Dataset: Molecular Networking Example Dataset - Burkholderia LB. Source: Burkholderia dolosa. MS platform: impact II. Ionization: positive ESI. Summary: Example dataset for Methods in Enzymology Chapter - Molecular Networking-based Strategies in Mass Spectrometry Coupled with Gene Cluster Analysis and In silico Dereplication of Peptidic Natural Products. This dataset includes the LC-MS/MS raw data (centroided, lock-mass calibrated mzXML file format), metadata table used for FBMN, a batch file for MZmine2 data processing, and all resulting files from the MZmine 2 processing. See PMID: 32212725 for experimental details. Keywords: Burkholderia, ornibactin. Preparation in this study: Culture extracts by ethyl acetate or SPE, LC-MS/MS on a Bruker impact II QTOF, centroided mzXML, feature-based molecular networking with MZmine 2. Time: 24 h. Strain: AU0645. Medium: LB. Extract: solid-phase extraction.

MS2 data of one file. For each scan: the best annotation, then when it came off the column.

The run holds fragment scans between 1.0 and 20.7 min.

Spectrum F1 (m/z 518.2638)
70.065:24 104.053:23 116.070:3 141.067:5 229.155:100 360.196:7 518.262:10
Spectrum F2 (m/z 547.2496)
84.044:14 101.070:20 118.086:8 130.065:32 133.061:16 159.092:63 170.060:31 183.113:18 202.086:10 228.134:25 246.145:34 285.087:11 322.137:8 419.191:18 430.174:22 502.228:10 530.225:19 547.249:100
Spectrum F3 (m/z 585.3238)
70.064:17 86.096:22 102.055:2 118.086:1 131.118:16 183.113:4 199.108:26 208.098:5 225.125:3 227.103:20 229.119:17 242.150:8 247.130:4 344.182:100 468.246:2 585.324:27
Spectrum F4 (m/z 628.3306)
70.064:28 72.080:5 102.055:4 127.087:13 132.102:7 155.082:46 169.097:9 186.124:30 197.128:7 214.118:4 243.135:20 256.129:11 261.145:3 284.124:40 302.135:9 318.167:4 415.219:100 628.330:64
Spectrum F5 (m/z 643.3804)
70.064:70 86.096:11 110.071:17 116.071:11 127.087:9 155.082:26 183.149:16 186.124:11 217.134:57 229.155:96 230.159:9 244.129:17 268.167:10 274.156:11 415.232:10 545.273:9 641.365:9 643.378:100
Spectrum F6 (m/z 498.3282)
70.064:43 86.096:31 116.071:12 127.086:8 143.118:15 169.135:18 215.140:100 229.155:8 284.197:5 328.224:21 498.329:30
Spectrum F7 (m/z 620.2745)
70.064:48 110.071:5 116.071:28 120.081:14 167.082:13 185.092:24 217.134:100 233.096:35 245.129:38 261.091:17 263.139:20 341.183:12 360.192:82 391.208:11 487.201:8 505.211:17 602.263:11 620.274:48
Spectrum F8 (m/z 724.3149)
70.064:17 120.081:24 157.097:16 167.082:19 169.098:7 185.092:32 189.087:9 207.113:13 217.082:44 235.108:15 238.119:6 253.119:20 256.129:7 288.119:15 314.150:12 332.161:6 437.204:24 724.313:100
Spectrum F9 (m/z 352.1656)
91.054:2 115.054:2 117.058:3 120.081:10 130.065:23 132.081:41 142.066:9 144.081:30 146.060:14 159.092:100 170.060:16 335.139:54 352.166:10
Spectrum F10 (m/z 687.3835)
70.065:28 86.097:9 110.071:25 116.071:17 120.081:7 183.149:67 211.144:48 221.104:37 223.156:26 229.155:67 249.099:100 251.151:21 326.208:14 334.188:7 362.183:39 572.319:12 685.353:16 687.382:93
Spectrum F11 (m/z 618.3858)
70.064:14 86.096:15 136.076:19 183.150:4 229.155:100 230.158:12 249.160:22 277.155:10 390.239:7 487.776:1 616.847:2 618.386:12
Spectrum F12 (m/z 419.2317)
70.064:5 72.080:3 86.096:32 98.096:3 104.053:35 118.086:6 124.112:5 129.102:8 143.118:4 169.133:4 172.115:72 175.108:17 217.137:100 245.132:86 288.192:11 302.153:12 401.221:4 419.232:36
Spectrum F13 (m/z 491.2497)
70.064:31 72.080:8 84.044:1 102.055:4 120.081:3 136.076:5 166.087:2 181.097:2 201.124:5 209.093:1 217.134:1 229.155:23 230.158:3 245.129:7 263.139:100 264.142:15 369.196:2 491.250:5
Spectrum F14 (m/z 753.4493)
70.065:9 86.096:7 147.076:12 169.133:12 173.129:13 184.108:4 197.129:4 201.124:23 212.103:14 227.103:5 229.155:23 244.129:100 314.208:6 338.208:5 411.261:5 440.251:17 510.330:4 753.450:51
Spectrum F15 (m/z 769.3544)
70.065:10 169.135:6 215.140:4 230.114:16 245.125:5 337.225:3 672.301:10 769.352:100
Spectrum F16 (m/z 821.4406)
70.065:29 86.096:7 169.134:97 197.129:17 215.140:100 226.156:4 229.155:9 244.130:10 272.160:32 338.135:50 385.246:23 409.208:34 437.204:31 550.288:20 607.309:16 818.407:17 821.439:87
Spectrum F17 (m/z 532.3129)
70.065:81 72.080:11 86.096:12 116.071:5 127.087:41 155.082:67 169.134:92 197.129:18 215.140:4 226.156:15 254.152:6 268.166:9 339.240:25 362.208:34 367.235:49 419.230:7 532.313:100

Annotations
F1 (518.2638): C22H40N5O7S+; most likely C22H39N5O7S as [M+H]+. No structure assigned. (p = 0.98). Retention time: 4.30 min.
Annotated peaks: m/z 70.065 C4H8N+; m/z 104.053 C4H10NS+; m/z 141.067 C6H9N2O2+; m/z 229.155 C11H21N2O3+; m/z 518.262 C22H40N5O7S+ (precursor)
F2 (547.2496): C25H35N6O8+; most likely C25H34N6O8 as [M+H]+. No structure assigned. Retention time: 3.88 min.
Chance of each structure for C25H34N6O8 [M+H]+: CC(C)C(NC(=O)C(CCC(N)=O)NC(=O)C(CC(=O)O)NC(=O)C(N)Cc1c[nH]c2ccccc12)C(=O)O (in silico): 17%; other: 83%
Annotated peaks: m/z 84.044 C4H6NO+; m/z 101.070 C4H9N2O+; m/z 118.086 C5H12NO2+; m/z 130.065 C9H8N+; m/z 133.061 C4H9N2O3+; m/z 159.092 C10H11N2+; m/z 170.060 C11H8NO+; m/z 183.113 C9H15N2O2+; m/z 202.086 C12H12NO2+; m/z 228.134 C10H18N3O3+; m/z 246.145 C10H20N3O4+; m/z 430.174 C20H24N5O6+ (loss of C5H11NO2); m/z 502.228 C24H32N5O7+ (loss of CH3NO); m/z 530.225 C25H32N5O8+ (loss of NH3); m/z 547.249 C25H35N6O8+ (precursor)
F3 (585.3238): C26H45N6O9+; most likely C26H44N6O9 as [M+H]+. No structure assigned. Class: Carboxylic acids and derivatives. (p = 0.96). Retention time: 3.84 min.
Chance of each structure for C26H44N6O9 [M+H]+: CC(C)CC(N)C(=O)NC(CCC(N)=O)C(=O)N1CCCC1C(=O)NC(CCC(=O)O)C(=O)NC(C(=O)O)C(C)C (in silico): 11%; CCC(C)C(N)C(=O)NC(CCC(N)=O)C(=O)N1CCCC1C(=O)NC(CCC(=O)O)C(=O)NC(C(=O)O)C(C)C (in silico): 7%; other: 82%
Annotated peaks: m/z 70.064 C4H8N+; m/z 86.096 C5H12N+; m/z 131.118 C6H15N2O+; m/z 183.113 C9H15N2O2+; m/z 199.108 C9H15N2O3+; m/z 208.098 C11H14NO3+; m/z 242.150 C11H20N3O3+; m/z 585.324 C26H45N6O9+ (precursor)
F4 (628.3306): C27H46N7O10+; most likely C27H45N7O10 as [M+H]+. No structure assigned. Class: Carboxylic acids and derivatives. Retention time: 4.01 min.
Annotated peaks: m/z 70.064 C4H8N+; m/z 72.080 C4H10N+; m/z 102.055 C4H8NO2+; m/z 127.087 C6H11N2O+; m/z 132.102 C6H14NO2+; m/z 155.082 C7H11N2O2+; m/z 169.097 C8H13N2O2+; m/z 186.124 C8H16N3O2+; m/z 197.128 C10H17N2O2+; m/z 628.330 C27H46N7O10+ (precursor)
F5 (643.3804): C33H51N6O7+; most likely C33H50N6O7 as [M+H]+. No structure assigned. Class: Polypeptides. Retention time: 6.46 min.
Annotated peaks: m/z 70.064 C4H8N+; m/z 86.096 C5H12N+; m/z 110.071 C5H8N3+; m/z 116.071 C5H10NO2+; m/z 127.087 C6H11N2O+; m/z 155.082 C7H11N2O2+; m/z 183.149 C10H19N2O+; m/z 186.124 C8H16N3O2+; m/z 217.134 C13H17N2O+; m/z 229.155 C11H21N2O3+; m/z 244.129 C10H18N3O4+; m/z 545.273 C26H37N6O7+ (loss of C7H14); m/z 643.378 C33H51N6O7+ (precursor)
F6 (498.3282): C24H44N5O6+; most likely C24H43N5O6 as [M+H]+. No structure assigned. Retention time: 4.94 min.
Annotated peaks: m/z 70.064 C4H8N+; m/z 86.096 C5H12N+; m/z 116.071 C5H10NO2+; m/z 127.086 C6H11N2O+; m/z 143.118 C7H15N2O+; m/z 169.135 C9H17N2O+; m/z 215.140 C10H19N2O3+; m/z 229.155 C11H21N2O3+; m/z 284.197 C14H26N3O3+; m/z 498.329 C24H44N5O6+ (precursor)
F7 (620.2745): C29H42N5O8S+; most likely C29H41N5O8S as [M+H]+. No structure assigned. Class: Polypeptides. Retention time: 5.38 min.
Chance of each structure for C29H41N5O8S [M+H]+: CSCCC(NC(=O)C(N)CCC(=O)O)C(=O)N1CCCC1C(=O)NC(Cc1ccccc1)C(=O)N1CCCC1C(=O)O (in silico): 23%; other: 77%
Annotated peaks: m/z 70.064 C4H8N+; m/z 110.071 C5H8N3+; m/z 116.071 C5H10NO2+; m/z 120.081 C8H10N+; m/z 167.082 C8H11N2O2+; m/z 185.092 C8H13N2O3+; m/z 217.134 C13H17N2O+; m/z 245.129 C14H17N2O2+; m/z 263.139 C14H19N2O3+; m/z 602.263 C29H40N5O7S+ (loss of H2O); m/z 620.274 C29H42N5O8S+ (precursor)
F8 (724.3149): C31H46N7O13+; most likely C31H45N7O13 as [M+H]+. No structure assigned. Retention time: 3.77 min.
Annotated peaks: m/z 70.064 C4H8N+; m/z 120.081 C8H10N+; m/z 157.097 C7H13N2O2+; m/z 167.082 C8H11N2O2+; m/z 169.098 C8H13N2O2+; m/z 185.092 C8H13N2O3+; m/z 207.113 C11H15N2O2+; m/z 235.108 C12H15N2O3+; m/z 238.119 C11H16N3O3+; m/z 314.150 C17H20N3O3+; m/z 724.313 C31H46N7O13+ (precursor)
F9 (352.1656): C20H21N3O3, seen as [M+H]+. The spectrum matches Trp-Phe, NC(Cc1c[nH]c2ccccc12)C(=O)NC(Cc1ccccc1)C(=O)O (MSI level 2). Stereochemistry is not determined. Retention time: 5.14 min.
Annotated peaks: m/z 91.054 C7H7+ benzyl/tropylium; m/z 120.081 C8H10N+ phenylalanine immonium; m/z 130.065 C9H8N+ indolylmethyl (quinolinium); m/z 132.081 C9H10N+; m/z 142.066 C10H8N+; m/z 144.081 C10H10N+; m/z 146.060 C9H8NO+; m/z 159.092 C10H11N2+ tryptophan immonium; m/z 170.060 C11H8NO+ (loss of C9H14N2O2); m/z 335.139 C20H19N2O3+ (loss of NH3); m/z 352.166 C20H22N3O3+ (precursor)
F10 (687.3835): C33H51N8O8+; most likely C33H50N8O8 as [M+H]+. No structure assigned. Class: Polypeptides. (p = 0.92). Retention time: 5.65 min.
Annotated peaks: m/z 70.065 C4H8N+; m/z 86.097 C5H12N+; m/z 110.071 C5H8N3+; m/z 116.071 C5H10NO2+; m/z 120.081 C8H10N+; m/z 183.149 C10H19N2O+; m/z 211.144 C11H19N2O2+; m/z 229.155 C11H21N2O3+; m/z 687.382 C33H51N8O8+ (precursor)
F11 (618.3858): C32H52N5O7+; most likely C32H51N5O7 as [M+H]+. No structure assigned. (p = 0.99). Retention time: 6.27 min.
Annotated peaks: m/z 70.064 C4H8N+; m/z 86.096 C5H12N+; m/z 136.076 C8H10NO+; m/z 229.155 C11H21N2O3+; m/z 249.160 C14H21N2O2+; m/z 277.155 C15H21N2O3+; m/z 618.386 C32H52N5O7+ (precursor)
F12 (419.2317): C18H35N4O5S+; most likely C18H34N4O5S as [M+H]+. No structure assigned. Class: Polypeptides. (p = 1.00). Retention time: 4.28 min.
Chance of each structure for C18H34N4O5S [M+H]+: CSCCC(N)C(=O)NC(CC(C)C)C(=O)NCC(=O)NC(C(=O)O)C(C)C (in silico): 7%; CCC(C)C(NC(=O)C(N)CCSC)C(=O)NCC(=O)NC(C(=O)O)C(C)C (in silico): 5%; other: 88%
Annotated peaks: m/z 70.064 C4H8N+; m/z 86.096 C5H12N+; m/z 104.053 C4H10NS+; m/z 118.086 C5H12NO2+; m/z 124.112 C8H14N+; m/z 129.102 C6H13N2O+; m/z 143.118 C7H15N2O+; m/z 169.133 C9H17N2O+; m/z 172.115 C9H18NS+; m/z 175.108 C7H15N2O3+; m/z 217.137 C10H21N2OS+; m/z 245.132 C11H21N2O2S+ (loss of C7H14N2O3); m/z 288.192 C13H26N3O4+ (loss of C5H9NOS); m/z 302.153 C13H24N3O3S+ (loss of C5H11NO2); m/z 419.232 C18H35N4O5S+ (precursor)
F13 (491.2497): Composition C24H35N4O7+; not identified further. Retention time: 4.32 min.
Annotated peaks: m/z 70.064 C4H8N+; m/z 72.080 C4H10N+; m/z 136.076 C8H10NO+; m/z 201.124 C9H17N2O3+; m/z 229.155 C11H21N2O3+; m/z 245.129 C14H17N2O2+; m/z 263.139 C14H19N2O3+; m/z 491.250 C24H35N4O7+ (precursor)
F14 (753.4493): C35H61N8O10+; most likely C35H60N8O10 as [M+H]+. No structure assigned. Retention time: 4.85 min.
Annotated peaks: m/z 70.065 C4H8N+; m/z 86.096 C5H12N+; m/z 147.076 C5H11N2O3+; m/z 169.133 C9H17N2O+; m/z 173.129 C8H17N2O2+; m/z 201.124 C9H17N2O3+; m/z 212.103 C9H14N3O3+; m/z 229.155 C11H21N2O3+; m/z 753.450 C35H61N8O10+ (precursor)
F15 (769.3544): C39H50N6NaO9+; most likely C39H50N6O9 as [M+Na]+. No structure assigned. This ion alone may not settle the call. (p = 0.91). Retention time: 6.94 min.
Annotated peaks: m/z 70.065 C4H8N+; m/z 769.352 C39H50N6NaO9+ (precursor)
F16 (821.4406): C38H61N8O12+; most likely C38H60N8O12 as [M+H]+. No structure assigned. Class: Polypeptides. (p = 0.93). Retention time: 5.85 min.
Chance of each structure for C38H60N8O12 [M+H]+: CC(C)CC(NC(=O)C(NC(=O)C1CCCN1C(=O)C(CCC(=O)O)NC(=O)C1CCC(=O)N1)C(C)C)C(=O)NCC(=O)N1CCCC1C(=O)NC(C(=O)O)C(C)C (in silico): 19%; other: 81%
Annotated peaks: m/z 70.065 C4H8N+; m/z 86.096 C5H12N+; m/z 169.134 C9H17N2O+; m/z 197.129 C10H17N2O2+; m/z 215.140 C10H19N2O3+; m/z 229.155 C11H21N2O3+; m/z 821.439 C38H61N8O12+ (precursor)
F17 (532.3129): C27H42N5O6+; most likely C27H41N5O6 as [M+H]+. No structure assigned. Class: Polypeptides. Retention time: 5.45 min.
Annotated peaks: m/z 70.065 C4H8N+; m/z 72.080 C4H10N+; m/z 86.096 C5H12N+; m/z 116.071 C5H10NO2+; m/z 127.087 C6H11N2O+; m/z 155.082 C7H11N2O2+; m/z 169.134 C9H17N2O+; m/z 197.129 C10H17N2O2+; m/z 215.140 C10H19N2O3+; m/z 226.156 C11H20N3O2+; m/z 268.166 C13H22N3O3+; m/z 532.313 C27H42N5O6+ (precursor)
